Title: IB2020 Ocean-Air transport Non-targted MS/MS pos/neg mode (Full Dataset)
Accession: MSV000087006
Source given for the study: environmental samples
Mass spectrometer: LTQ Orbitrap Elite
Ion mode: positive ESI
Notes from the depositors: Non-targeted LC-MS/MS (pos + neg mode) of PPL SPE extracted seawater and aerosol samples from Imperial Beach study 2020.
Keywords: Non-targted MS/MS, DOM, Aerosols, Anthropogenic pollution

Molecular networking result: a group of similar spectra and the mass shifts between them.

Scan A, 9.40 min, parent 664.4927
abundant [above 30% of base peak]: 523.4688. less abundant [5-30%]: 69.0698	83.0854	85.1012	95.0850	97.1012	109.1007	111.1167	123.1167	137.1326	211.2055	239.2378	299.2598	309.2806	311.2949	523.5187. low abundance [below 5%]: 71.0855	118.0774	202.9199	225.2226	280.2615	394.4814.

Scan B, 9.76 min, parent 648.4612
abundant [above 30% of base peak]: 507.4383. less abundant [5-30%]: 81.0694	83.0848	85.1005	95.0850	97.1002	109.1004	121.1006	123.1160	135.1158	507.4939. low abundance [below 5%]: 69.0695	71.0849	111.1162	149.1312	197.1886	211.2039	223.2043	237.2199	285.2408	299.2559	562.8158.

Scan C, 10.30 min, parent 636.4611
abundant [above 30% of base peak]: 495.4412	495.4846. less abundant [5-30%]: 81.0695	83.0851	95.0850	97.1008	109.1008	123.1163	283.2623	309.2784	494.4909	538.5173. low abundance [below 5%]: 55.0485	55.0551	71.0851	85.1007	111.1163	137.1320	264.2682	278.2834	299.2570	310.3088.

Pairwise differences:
A = B +CH4 (16.0315)
A = C +C2H4 (28.0316)

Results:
B: [M+H]+ of PE 29:1, C34H66NO8P (rule-based lipid annotation).
A: Lipid: PE 30:0 (C35H70NO8P, [M+H]+). Only the total of carbons and double bonds is known.
C: [M+H]+ of PE 28:0, C33H66NO8P (rule-based lipid annotation).
